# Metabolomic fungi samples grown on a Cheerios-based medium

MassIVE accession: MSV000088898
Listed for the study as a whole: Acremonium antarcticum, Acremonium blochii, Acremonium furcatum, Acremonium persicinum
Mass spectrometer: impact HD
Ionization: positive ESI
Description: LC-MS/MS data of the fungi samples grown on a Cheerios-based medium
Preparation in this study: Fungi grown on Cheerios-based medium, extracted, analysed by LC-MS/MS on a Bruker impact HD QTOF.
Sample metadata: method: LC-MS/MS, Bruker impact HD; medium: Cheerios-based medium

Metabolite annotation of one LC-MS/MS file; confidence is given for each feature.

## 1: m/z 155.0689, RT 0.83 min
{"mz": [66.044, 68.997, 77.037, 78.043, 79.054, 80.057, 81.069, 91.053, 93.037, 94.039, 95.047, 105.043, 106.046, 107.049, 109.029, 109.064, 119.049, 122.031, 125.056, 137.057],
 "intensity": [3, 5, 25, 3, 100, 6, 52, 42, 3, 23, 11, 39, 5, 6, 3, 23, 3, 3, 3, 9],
 "label": ["", "C3HO2+ (C5H10O lost)", "", "", "C6H7+ (C2H4O3 lost)", "", "C6H9+ (C2H2O3 lost)", "C7H7+ (CH2O2 + H2O lost)", "", "", "", "", "", "", "", "C7H9O+ (CH2O2 lost)", "", "", "", ""]}
Result: Ion C8H11O3+, likely [M+H]+ of C8H10O3; structure open. Estimated probability 0.99.
Possible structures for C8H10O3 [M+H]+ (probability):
6-hydroxy-3-(2-hydroxyethyl)cyclohexa-2,4-dien-1-one, O=C1C=C(CCO)C=CC1O, p=9%
Cc1oc(=O)ccc1CCO (in silico), p=7%
something else, p=84%

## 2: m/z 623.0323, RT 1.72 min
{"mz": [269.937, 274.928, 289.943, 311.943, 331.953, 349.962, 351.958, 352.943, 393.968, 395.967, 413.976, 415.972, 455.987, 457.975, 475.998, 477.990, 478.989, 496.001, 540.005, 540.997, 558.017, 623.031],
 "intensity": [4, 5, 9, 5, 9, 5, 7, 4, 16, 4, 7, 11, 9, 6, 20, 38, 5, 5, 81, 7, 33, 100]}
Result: No confident match or formula.

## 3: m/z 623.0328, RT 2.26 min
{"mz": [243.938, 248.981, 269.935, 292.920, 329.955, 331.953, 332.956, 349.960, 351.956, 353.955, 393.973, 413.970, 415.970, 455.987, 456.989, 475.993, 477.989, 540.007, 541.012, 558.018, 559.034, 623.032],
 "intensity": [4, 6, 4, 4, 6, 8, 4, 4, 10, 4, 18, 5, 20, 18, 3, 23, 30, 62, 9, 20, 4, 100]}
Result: No annotation.

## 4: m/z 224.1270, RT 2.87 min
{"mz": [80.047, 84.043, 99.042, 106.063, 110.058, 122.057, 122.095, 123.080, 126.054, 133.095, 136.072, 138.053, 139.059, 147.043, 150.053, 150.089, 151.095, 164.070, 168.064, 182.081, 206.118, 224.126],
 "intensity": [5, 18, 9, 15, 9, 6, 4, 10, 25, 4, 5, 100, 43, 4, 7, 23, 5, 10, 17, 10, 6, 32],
 "label": ["", "C4H6NO+", "", "", "", "", "C8H12N+", "C8H11O+", "C6H8NO2+ (C6H10O lost)", "", "", "C7H8NO2+ (C5H10O lost)", "", "C9H7O2+ (C3H11NO lost)", "", "", "", "C9H10NO2+ (C3H8O lost)", "C8H10NO3+ (C4H8 lost)", "C9H12NO3+ (C3H6 lost)", "C12H16NO2+ (H2O lost)", "precursor"]}
Result: Ion formula C12H18NO3+; adduct and structure open. Estimated probability 1.00.

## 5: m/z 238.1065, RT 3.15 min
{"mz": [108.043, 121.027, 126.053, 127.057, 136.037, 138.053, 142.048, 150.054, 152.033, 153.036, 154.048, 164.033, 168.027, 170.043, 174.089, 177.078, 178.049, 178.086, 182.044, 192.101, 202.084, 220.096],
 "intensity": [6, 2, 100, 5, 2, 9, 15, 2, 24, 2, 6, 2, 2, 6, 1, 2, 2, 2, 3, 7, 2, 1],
 "label": ["C6H6NO+", "", "C6H8NO2+", "", "", "", "C6H8NO3+ (C6H8O lost)", "", "C7H6NO3+ (C5H10O lost)", "", "C7H8NO3+ (C5H8O lost)", "", "", "C7H8NO4+ (C5H8 lost)", "", "", "", "", "", "C11H14NO2+ (CH2O2 lost)", "", ""]}
Result: Ion C12H16NO4+, likely [M+H]+ of C12H15NO4; structure open. Estimated probability 0.95.
Possible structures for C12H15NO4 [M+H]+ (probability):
CC1=CC(=O)C2(OC2C(=O)CC(C)C)C(=O)N1, p=28%
Isoflavipucine, Cc1cc2c(c(O)n1)OC(C(=O)CC(C)C)O2, p=9%
Fruit rot toxin A, CCC(C)C(=O)C1OC12C(=O)C=C(C)N=C2O, p=4%
something else, p=59%

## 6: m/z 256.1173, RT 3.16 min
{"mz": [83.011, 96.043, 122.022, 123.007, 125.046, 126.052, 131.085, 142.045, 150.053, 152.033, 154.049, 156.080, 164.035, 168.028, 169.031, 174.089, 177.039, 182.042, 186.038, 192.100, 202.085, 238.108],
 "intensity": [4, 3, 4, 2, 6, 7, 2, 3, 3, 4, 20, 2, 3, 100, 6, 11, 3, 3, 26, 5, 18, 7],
 "label": ["", "", "", "", "", "", "", "", "", "C7H6NO3+", "C7H8NO3+", "", "", "C7H6NO4+ (C5H12O lost)", "", "", "", "", "C7H8NO5+ (C5H10 lost)", "C11H14NO2+ (CH2O2 + H2O lost)", "C12H12NO2+ (3 H2O lost)", "C12H16NO4+ (H2O lost)"]}
Result: Ion C12H18NO5+, likely [M+H]+ of C12H17NO5; structure open. Estimated probability 0.95.

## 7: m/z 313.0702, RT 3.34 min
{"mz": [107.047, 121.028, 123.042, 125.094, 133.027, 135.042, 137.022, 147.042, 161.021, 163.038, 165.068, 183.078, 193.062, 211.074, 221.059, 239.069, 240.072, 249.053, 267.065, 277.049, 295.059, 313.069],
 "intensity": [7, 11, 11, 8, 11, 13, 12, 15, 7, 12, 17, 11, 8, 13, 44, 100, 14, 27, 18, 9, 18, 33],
 "label": ["", "C7H5O2+", "", "", "", "", "C7H5O3+", "C9H7O2+", "", "C9H7O3+", "", "", "", "C14H11O2+", "C15H9O2+ (C2H4O4 lost)", "C15H11O3+ (C2H2O3 lost)", "", "C16H9O3+ (CH2O2 + H2O lost)", "C16H11O4+ (CH2O2 lost)", "C17H9O4+ (2 H2O lost)", "C17H11O5+ (H2O lost)", "precursor"]}
Result: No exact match. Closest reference: a known compound, O=C1OC(=Cc2ccc(O)cc2)C(=O)C1c1ccc(O)cc1 ([M+H]+ 297.0757), shifted by +15.9949 (+O). Ion C17H13O6+, neutral C17H12O6. Likely change: an extra oxygen (hydroxylated or oxidized form). The scaffold is a hypothesis.

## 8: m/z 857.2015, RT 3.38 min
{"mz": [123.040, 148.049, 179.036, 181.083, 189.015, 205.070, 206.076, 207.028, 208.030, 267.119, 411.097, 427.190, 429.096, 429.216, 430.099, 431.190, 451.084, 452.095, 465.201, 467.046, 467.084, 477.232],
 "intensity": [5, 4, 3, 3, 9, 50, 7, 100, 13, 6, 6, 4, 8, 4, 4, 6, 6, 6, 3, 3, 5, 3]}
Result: Unassigned.

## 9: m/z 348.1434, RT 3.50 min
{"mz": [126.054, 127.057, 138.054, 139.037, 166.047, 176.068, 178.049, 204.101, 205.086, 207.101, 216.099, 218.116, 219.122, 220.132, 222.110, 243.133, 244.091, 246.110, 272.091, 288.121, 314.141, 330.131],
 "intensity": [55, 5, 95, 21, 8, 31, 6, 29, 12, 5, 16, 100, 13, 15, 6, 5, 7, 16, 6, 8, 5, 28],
 "label": ["C6H8NO2+", "", "C7H8NO2+", "", "", "", "C9H8NO3+", "C12H14NO2+", "C12H13O3+", "C12H15O3+", "", "C13H16NO2+", "", "C13H18NO2+", "C12H16NO3+", "", "", "", "C15H14NO4+ (C3H8O2 lost)", "C16H18NO4+ (C2H4O2 lost)", "", "C18H20NO5+ (H2O lost)"]}
Result: Ion C18H22NO6+, likely [M+H]+ of C18H21NO6; structure open. Estimated probability 0.95.

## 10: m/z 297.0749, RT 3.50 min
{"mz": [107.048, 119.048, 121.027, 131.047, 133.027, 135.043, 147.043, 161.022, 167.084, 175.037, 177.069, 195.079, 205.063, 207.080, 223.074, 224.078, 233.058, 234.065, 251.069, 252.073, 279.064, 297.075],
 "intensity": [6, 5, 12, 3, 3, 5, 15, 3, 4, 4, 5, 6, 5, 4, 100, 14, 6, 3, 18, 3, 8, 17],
 "label": ["C7H7O+", "C8H7O+", "C7H5O2+", "", "C8H5O2+", "C8H7O2+", "C9H7O2+ coumaroyl acylium", "C9H5O3+", "C13H11+", "C10H7O3+", "C14H9+", "C14H11O+", "C15H9O+ (C2H4O4 lost)", "C15H11O+ (C2H2O4 lost)", "C15H11O2+ (C2H2O3 lost)", "", "C16H9O2+ (CH2O2 + H2O lost)", "", "C16H11O3+ (CH2O2 lost)", "", "C17H11O4+ (H2O lost)", "precursor"]}
Result: [M+H]+ of C17H12O5; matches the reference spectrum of O=C1OC(=Cc2ccc(O)cc2)C(=O)C1c1ccc(O)cc1.

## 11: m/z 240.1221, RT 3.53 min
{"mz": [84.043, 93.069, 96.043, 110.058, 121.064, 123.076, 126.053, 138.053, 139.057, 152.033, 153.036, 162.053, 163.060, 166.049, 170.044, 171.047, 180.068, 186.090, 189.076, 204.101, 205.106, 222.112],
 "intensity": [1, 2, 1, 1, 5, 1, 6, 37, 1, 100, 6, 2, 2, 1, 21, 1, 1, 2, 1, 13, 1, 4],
 "label": ["", "", "", "", "C8H9O+", "", "", "C7H8NO2+", "", "C7H6NO3+ (C5H12O lost)", "", "", "", "", "C7H8NO4+ (C5H10 lost)", "", "", "", "", "C12H14NO2+ (2 H2O lost)", "", ""]}
Result: Ion C12H18NO4+, likely [M+H]+ of C12H17NO4; structure open. Estimated probability 0.98.

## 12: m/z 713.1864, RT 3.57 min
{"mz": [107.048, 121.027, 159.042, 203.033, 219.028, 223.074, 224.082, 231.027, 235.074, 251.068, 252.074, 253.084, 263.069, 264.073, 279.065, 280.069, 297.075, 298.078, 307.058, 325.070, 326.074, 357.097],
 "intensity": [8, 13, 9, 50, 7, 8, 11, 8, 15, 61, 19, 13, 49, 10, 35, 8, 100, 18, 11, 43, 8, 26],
 "label": ["C7H7O+", "C7H5O2+", "C10H7O2+", "C11H7O4+", "C11H7O5+", "C15H11O2+", "", "C12H7O5+", "C16H11O2+", "C16H11O3+", "", "C16H13O3+", "C17H11O3+", "", "C17H11O4+", "", "C17H13O5+", "", "C18H11O5+", "C18H13O6+", "", "C19H17O7+"]}
Result: Ion formula C38H33O14+; adduct and structure open. Estimated probability 0.99.
Possible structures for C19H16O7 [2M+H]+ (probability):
Butyrolactone II, COC(=O)C1(Cc2ccc(O)cc2)OC(=O)C(O)=C1c1ccc(O)cc1, p=30%
something else, p=70%

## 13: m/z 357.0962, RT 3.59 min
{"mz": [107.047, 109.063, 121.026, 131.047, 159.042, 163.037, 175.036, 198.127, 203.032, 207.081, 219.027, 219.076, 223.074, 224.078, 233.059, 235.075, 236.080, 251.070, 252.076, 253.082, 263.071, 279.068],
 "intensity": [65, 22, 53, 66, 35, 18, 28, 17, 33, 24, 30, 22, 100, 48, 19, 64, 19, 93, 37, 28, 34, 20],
 "label": ["", "", "", "", "", "C9H7O3+", "", "", "C11H7O4+", "C15H11O+", "C11H7O5+", "", "C15H11O2+", "", "C16H9O2+", "C16H11O2+", "", "C16H11O3+", "", "", "C17H11O3+ (C2H6O4 lost)", ""]}
Result: [M+H]+ of Butyrolactone II (C19H16O7); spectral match. COC(=O)C1(Cc2ccc(O)cc2)OC(=O)C(O)=C1c1ccc(O)cc1 Ambiguous: COC(=O)C1(Cc2ccc(O)cc2)OC(=O)C(=O)C1c1ccc(O)cc1 fits too. Compound class: Lipids and lipid-like molecules / Fatty Acyls.

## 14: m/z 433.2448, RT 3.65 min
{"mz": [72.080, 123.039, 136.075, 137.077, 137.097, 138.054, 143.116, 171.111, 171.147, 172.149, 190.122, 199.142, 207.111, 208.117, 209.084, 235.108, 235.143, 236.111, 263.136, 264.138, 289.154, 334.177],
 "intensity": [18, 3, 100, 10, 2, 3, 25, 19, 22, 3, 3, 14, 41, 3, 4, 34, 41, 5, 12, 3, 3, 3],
 "label": ["C4H10N+", "", "C8H10NO+", "", "", "", "", "C8H15N2O2+", "", "", "", "C10H19N2O2+", "C11H15N2O2+", "", "", "C12H15N2O3+", "C13H19N2O2+", "", "C9H19N4O5+", "", "", ""]}
Result: Ion C22H33N4O5+, likely [M+H]+ of C22H32N4O5; structure open. Likely class: Carboxylic acids and derivatives. Estimated probability 0.94.
Possible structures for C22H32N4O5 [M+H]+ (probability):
CC1NC(=O)C(Cc2ccc(O)cc2)NC(=O)C(C(C)C)NC(=O)C(C(C)C)NC1=O (in silico), p=9%
CC1NC(=O)C(C(C)C)NC(=O)C(C(C)C)NC(=O)C(Cc2ccc(O)cc2)NC1=O (in silico), p=8%
something else, p=83%

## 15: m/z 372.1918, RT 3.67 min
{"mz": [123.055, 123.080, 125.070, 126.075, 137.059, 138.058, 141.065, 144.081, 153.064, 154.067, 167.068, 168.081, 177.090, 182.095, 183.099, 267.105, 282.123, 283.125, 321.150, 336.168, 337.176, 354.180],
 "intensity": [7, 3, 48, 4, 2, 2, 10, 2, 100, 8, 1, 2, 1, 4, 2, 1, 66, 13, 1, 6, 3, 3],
 "label": ["C6H7N2O+", "", "C6H9N2O+", "", "", "", "C6H9N2O2+", "", "C7H9N2O2+", "", "", "", "", "", "", "", "C16H16N3O2+ (C4H10O2 lost)", "", "", "C20H22N3O2+ (2 H2O lost)", "", ""]}
Result: Ion C20H26N3O4+, likely [M+H]+ of C20H25N3O4; structure open. Likely class: Indoles and derivatives. Estimated probability 0.97.
Possible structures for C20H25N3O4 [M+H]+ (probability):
COc1nc(C)c(=O)[nH]c1Cc1c[nH]c2c(CC(O)C(C)(C)O)cccc12 (in silico), p=14%
something else, p=86%

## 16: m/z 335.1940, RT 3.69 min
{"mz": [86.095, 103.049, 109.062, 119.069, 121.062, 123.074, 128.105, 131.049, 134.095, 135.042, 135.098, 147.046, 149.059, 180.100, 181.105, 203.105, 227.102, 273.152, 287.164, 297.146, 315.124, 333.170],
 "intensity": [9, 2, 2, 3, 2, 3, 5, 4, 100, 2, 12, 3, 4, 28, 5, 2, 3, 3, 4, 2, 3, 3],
 "label": ["C5H12N+", "", "", "", "", "", "", "", "C9H12N+", "", "", "", "C9H9O2+", "C10H14NO2+", "", "", "", "", "", "", "", ""]}
Result: Ion C18H27N2O4+, likely [M+H]+ of C18H26N2O4; structure open. Likely class: Carboxylic acids and derivatives. Estimated probability 0.95.
Possible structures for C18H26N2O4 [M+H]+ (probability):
Simplicilliumtide H, CCC(C)C(NC(C)=O)C(=O)N(C)C(Cc1ccccc1)C(=O)O, p=24%
CC(=O)NC(CC(C)C)C(=O)N(C)C(Cc1ccccc1)C(=O)O (in silico), p=6%
something else, p=70%

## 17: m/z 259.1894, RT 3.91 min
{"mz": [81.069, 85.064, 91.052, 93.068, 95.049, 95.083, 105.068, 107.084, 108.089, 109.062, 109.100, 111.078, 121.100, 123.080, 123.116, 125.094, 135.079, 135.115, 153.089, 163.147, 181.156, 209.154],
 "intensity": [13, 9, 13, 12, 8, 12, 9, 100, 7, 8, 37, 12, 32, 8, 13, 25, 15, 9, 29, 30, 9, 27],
 "label": ["C6H9+", "C5H9O+", "", "", "C6H7O+", "", "", "C8H11+", "", "", "C8H13+", "", "C9H13+", "C8H11O+", "C9H15+", "", "C9H11O+", "C10H15+", "", "C12H19+ (C2H8O4 lost)", "", "C13H21O2+ (CH6O2 lost)"]}
Result: Ion C14H27O4+, likely [M+H]+ of C14H26O4; structure open. Estimated probability 0.91.

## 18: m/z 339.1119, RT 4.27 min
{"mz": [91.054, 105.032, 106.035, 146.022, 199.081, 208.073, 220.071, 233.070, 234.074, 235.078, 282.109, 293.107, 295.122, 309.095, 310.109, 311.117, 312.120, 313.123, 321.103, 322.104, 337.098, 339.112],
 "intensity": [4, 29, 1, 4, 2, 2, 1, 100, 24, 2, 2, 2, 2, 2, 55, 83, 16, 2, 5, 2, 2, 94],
 "label": ["", "C7H5O+", "", "", "", "", "", "C15H9N2O+", "", "", "", "", "", "", "", "C21H15N2O+ (CO lost)", "", "", "C22H13N2O+ (H2O lost)", "", "", "precursor"]}
Result: Ion formula C22H15N2O2+; adduct and structure open. Estimated probability 1.00.

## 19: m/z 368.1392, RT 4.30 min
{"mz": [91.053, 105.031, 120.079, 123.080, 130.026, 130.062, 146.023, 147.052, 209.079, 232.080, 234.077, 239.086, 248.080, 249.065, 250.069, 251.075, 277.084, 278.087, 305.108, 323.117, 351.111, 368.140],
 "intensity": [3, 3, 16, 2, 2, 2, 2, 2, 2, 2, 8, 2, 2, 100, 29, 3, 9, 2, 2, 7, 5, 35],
 "label": ["", "", "", "", "", "", "", "", "", "", "", "", "C15H10N3O+", "C15H9N2O2+", "", "", "", "", "C22H13N2+ (CH5NO2 lost)", "C22H15N2O+ (CH3NO lost)", "C23H15N2O2+ (NH3 lost)", "precursor"]}
Result: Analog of Benzomalvin-A (CN1C(=O)c2ccccc2-n2c(nc3ccccc3c2=O)C1Cc1ccccc1); mass difference -14.0157, -CH2. Formula C23H17N3O2, [M+H]+. Likely change: one CH2 fewer (demethylated form or lower homolog). The scaffold is a hypothesis.

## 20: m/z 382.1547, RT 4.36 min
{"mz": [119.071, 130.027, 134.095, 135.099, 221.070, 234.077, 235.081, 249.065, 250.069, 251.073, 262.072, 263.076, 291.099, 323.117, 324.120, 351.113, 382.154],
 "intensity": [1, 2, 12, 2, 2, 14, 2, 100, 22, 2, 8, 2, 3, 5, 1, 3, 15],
 "label": ["", "", "C9H12N+", "", "C14H9N2O+", "", "", "C15H9N2O2+", "", "", "", "", "", "C22H15N2O+ (C2H5NO lost)", "", "C23H15N2O2+ (CH5N lost)", "precursor"]}
Result: Putatively Benzomalvin-A (C24H19N3O2, [M+H]+): c1ccccc1CC1c2nc3ccccc3c(=O)n2-c2ccccc2C(=O)N1C. Compound class: Organoheterocyclic compounds > Pyrimidodiazepines.

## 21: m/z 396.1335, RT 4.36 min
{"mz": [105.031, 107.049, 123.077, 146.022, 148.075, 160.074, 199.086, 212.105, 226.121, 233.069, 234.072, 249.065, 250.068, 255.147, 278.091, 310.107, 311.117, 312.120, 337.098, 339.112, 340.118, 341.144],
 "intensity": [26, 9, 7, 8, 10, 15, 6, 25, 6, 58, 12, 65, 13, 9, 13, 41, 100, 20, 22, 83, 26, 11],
 "label": ["", "C7H7O+", "", "", "C9H10NO+", "", "", "", "", "C15H9N2O+", "", "C15H9N2O2+", "", "", "C16H12N3O2+", "", "C21H15N2O+ (C3H3NO2 lost)", "", "C22H13N2O2+ (C2H5NO lost)", "C22H15N2O2+ (C2H3NO lost)", "", ""]}
Result: Tentative: 6'-methyl-3-phenylspiro[oxirane-2,7'-quinazolino[3,2-a][1,4]benzodiazepine]-5',13'-dione (C24H17N3O3, [M+H]+), CN1C(=O)c2ccccc2-n2c(nc3ccccc3c2=O)C12OC2c1ccccc1, or a close isomer. Compound class: Organoheterocyclic compounds > Pyrimidodiazepines.

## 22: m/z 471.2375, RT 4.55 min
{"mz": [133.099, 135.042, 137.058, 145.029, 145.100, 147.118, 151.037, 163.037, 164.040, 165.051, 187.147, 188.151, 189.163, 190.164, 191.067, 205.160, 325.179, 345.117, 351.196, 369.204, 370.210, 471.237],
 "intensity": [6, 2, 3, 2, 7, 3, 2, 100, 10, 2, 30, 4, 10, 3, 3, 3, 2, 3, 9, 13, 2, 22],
 "label": ["", "", "", "", "C11H13+", "", "", "C9H7O3+", "", "", "C14H19+", "", "C14H21+", "", "", "", "", "", "C23H27O3+", "C23H29O4+", "", "precursor"]}
Result: Ion formula C27H35O7+; adduct and structure open. Likely class: Benzofurans. Estimated probability 0.99.

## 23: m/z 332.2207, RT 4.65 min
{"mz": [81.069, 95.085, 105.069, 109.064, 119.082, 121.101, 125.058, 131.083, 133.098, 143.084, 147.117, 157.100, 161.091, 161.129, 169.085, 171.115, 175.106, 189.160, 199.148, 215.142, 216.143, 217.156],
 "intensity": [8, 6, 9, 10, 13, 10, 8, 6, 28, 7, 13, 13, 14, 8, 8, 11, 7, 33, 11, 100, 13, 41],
 "label": ["C6H9+", "C7H11+", "C8H9+", "C7H9O+", "", "C9H13+", "C7H9O2+", "", "", "", "C11H15+", "C12H13+", "", "", "C9H13O3+", "C13H15+", "", "", "C15H19+", "C15H19O+", "", ""]}
Result: Ion formula C20H30NO3+; adduct and structure open. Estimated probability 0.99.

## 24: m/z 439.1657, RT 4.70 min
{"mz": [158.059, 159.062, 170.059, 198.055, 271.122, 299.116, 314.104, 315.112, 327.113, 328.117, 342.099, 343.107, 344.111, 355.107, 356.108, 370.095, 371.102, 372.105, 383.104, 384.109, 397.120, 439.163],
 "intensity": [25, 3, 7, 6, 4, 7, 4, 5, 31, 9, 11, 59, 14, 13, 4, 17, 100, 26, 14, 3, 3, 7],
 "label": ["C10H8NO+", "", "C11H8NO+", "C12H8NO2+", "C19H15N2+", "C20H15N2O+", "", "C20H15N2O2+", "C21H15N2O2+", "", "", "C21H15N2O3+ (C6H8O lost)", "", "C22H15N2O3+ (C5H8O lost)", "", "", "C22H15N2O4+ (C5H8 lost)", "", "C23H15N2O4+ (C4H8 lost)", "", "", "precursor"]}
Result: Ion C27H23N2O4+, likely [M+H]+ of C27H22N2O4; structure open. Estimated probability 0.92.
Possible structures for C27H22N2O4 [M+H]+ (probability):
Quinone C1-1, C=CC(C)(C)c1[nH]c2ccccc2c1C1=C(O)C(=O)C(c2c[nH]c3ccccc23)=C(O)C1=O, p=11%
CC(C)=CCc1ccc2cc(C3=C(O)C(=O)C(c4cc5ccccc5[nH]4)=C(O)C3=O)[nH]c2c1, p=6%
CC(C)=CCn1cc(C2=C(O)C(=O)C(c3c[nH]c4ccccc34)=C(O)C2=O)c2ccccc21, p=6%
C=CC(C)(C)n1cc(C2=C(O)C(=O)C(c3c[nH]c4ccccc34)=C(O)C2=O)c2ccccc21, p=6%
something else, p=71%

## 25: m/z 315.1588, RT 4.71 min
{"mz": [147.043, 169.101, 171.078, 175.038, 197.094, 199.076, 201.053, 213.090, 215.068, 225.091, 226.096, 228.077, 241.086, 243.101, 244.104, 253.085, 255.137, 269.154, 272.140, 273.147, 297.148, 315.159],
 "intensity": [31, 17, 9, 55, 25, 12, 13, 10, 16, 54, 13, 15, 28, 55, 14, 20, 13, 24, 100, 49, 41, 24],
 "label": ["C9H7O2+", "C13H13+", "", "C10H7O3+", "C14H13O+", "C13H11O2+", "C12H9O3+", "C14H13O2+", "C13H11O3+", "C15H13O2+ (C4H10O2 lost)", "", "", "C15H13O3+ (C4H10O lost)", "C15H15O3+ (C4H8O lost)", "", "C16H13O3+ (C3H10O lost)", "C17H19O2+ (C2H4O2 lost)", "C18H21O2+ (CH2O2 lost)", "", "C17H21O3+ (C2H2O lost)", "C19H21O3+ (H2O lost)", "precursor"]}
Result: Ion formula C19H23O4+; adduct and structure open. Estimated probability 1.00.

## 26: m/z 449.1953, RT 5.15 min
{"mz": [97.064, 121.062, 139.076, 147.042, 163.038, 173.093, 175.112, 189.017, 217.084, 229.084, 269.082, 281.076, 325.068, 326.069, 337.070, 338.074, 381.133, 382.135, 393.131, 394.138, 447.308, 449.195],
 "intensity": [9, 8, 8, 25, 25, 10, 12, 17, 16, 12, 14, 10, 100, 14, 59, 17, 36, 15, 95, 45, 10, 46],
 "label": ["C6H9O+", "", "C8H11O2+", "", "C9H7O3+", "", "C12H15O+", "", "C13H13O3+", "C14H13O3+", "C16H13O4+", "", "C18H13O6+", "", "C19H13O6+", "", "C22H21O6+ (C5H8 lost)", "", "C23H21O6+ (C4H8 lost)", "", "", "precursor"]}
Result: Ion C27H29O6+, likely [M+H]+ of C27H28O6; structure open. Estimated probability 0.91.
Possible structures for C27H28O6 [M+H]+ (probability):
Aspulvinone O, CC(C)=CCc1cc(C=C2OC(=O)C(c3cc(CC=C(C)C)c(O)cc3O)=C2O)ccc1O, p=48%
something else, p=52%

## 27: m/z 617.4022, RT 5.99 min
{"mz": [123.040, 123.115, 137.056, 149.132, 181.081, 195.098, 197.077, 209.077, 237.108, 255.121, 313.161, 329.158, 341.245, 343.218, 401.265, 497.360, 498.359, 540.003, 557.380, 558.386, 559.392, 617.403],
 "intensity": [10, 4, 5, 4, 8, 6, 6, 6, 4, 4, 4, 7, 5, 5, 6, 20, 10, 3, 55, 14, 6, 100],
 "label": ["", "", "C6H10NaO2+", "C11H17+", "", "", "C8H14NaO4+", "", "", "", "C14H26NaO6+", "", "", "", "", "", "", "", "C32H54NaO6+ (C2H4O2 lost)", "", "C32H56NaO6+ (C2H2O2 lost)", "precursor"]}
Result: Ion C34H58NaO8+, likely [M+Na]+ of C34H58O8; structure open. Likely class: Prenol lipids. Estimated probability 0.91.
